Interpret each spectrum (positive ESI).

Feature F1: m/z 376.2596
95.0864 2 C7H11+
100.1130 2 C6H14N+
109.1017 3 C8H13+
119.0862 4 C9H11+
175.1123 3 C12H15O+
215.1434 2 C15H19O+
225.1639 4 C17H21+
253.1953 17 C19H25+
254.1985 4
271.2059 42 C19H27O+
272.2093 11
293.1859 5 C16H25N2O3+ (C5H9N lost)
299.2011 30 C20H27O2+ (CH7N3O lost)
300.2043 7
302.1866 6 C17H24N3O2+ (C4H10O lost)
315.1740 2
317.2114 5 C20H29O3+ (CH5N3 lost)
376.2596 100 C21H34N3O3+ precursor
ID: Level 4: C21H34N3O3+. tR 908 s.

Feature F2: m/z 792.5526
57.0710 29 C4H9+
67.0553 27 C5H7+
71.0867 31 C5H11+
81.0708 31 C6H9+
83.0861 23 C6H11+
85.1019 25 C6H13+
91.0549 25 C7H7+
93.0706 26 C7H9+
95.0862 42 C7H11+
109.1018 22 C8H13+
117.0550 51 C5H9O3+
135.0809 100 C9H11O+
173.0962 37 C12H13O+
184.0738 68 C5H15NO4P+
209.1173 34 C12H17O3+
325.1806 31 C21H25O3+
651.5340 48
652.5393 28
ID: Ion formula C45H79NO8P+; adduct and structure open. Likely class: Glycerophospholipids. tR 795 s.

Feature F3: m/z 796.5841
57.0710 52 C4H9+
67.0552 52 C5H7+
69.0707 25 C5H9+
71.0866 68 C5H11+
81.0708 67 C6H9+
83.0864 36 C6H11+
85.1020 37 C6H13+
86.0606 26 C4H8NO+
91.0552 33 C7H7+
93.0707 30 C7H9+
95.0863 67 C7H11+
109.1017 38 C8H13+
119.0858 29 C9H11+
123.1173 27 C9H15+
135.0806 47 C9H11O+
655.5654 100 C43H75O4+
656.5692 53
657.5746 30
ID: [M+H]+ of PE 40:4, C45H82NO8P (rule-based lipid annotation). tR 829 s.

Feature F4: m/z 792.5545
57.0710 54 C4H9+
59.0504 28
67.0553 30 C5H7+
71.0865 54 C5H11+
79.0550 39 C6H7+
81.0708 43 C6H9+
85.1020 44 C6H13+
89.0607 32
91.0553 32 C7H7+
93.0704 40 C7H9+
95.0862 55 C7H11+
105.0709 29 C8H9+
109.1020 27 C8H13+
119.0854 34 C9H11+
135.0809 70 C9H11O+
184.0738 100 C5H15NO4P+
651.5338 63
652.5341 34 C42H70NO4+
ID: Ion formula C45H79NO8P+; adduct and structure open. Likely class: Glycerophospholipids. tR 772 s.

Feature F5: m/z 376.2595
57.0711 1
71.0866 1 C5H11+
101.0606 2 C5H9O2+
105.0706 5 C8H9+
115.0759 1 C6H11O2+
119.0860 13 C9H11+
120.0897 1
177.0916 2 C11H13O2+
209.1287 1 C11H17N2O2+
292.2014 2
293.1856 4 C16H25N2O3+ (C5H9N lost)
294.1899 1
300.1376 1
302.1868 5 C17H24N3O2+ (C4H10O lost)
303.1892 1
318.1498 2
358.2473 2
376.2596 100 C21H34N3O3+ precursor
ID: Ion formula C21H34N3O3+; adduct and structure open. tR 789 s.

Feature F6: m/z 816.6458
71.0866 3
86.0608 3
86.0971 5 C5H12N+
89.0605 7
120.9665 3
134.0968 24 C9H12N+
135.1004 3
164.0086 3
184.0737 100 C5H15NO4P+
185.0774 5
234.1490 4 C14H20NO2+
244.1332 21 C15H18NO2+
245.1369 4
258.1488 10 C16H20NO2+
262.1437 12 C15H20NO3+
276.1595 6 C16H22NO3+
309.2790 11 C20H37O2+
311.2942 7 C20H39O2+
ID: phosphatidylcholine; PC 38:1; C46H90NO8P; [M+H]+. Sum composition; the individual chains are not resolved. tR 997 s.

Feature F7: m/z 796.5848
57.0709 48 C4H9+
67.0553 35 C5H7+
71.0865 58 C5H11+
81.0708 72 C6H9+
83.0864 24 C6H11+
85.1020 44 C6H13+
89.0604 28
91.0553 24 C7H7+
93.0708 26 C7H9+
95.0863 69 C7H11+
97.1019 22 C7H13+
105.0705 35 C8H9+
109.1018 41 C8H13+
119.0859 29 C9H11+
133.1019 29 C10H13+
655.5650 100 C43H75O4+
656.5700 48
657.5736 24
ID: Lipid: PE 40:4 (C45H82NO8P, [M+H]+). tR 805 s.

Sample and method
Organism: Fusarium fujikuroi
Acquired on: Q Exactive
Medium: low-nitrogen ICI medium (6 mM NH4NO3)
Treatment: unconditioned medium control
Material: culture extract
Dataset: Fusarium
Keywords: Co-Culture 10% ICI 100% ICI
MassIVE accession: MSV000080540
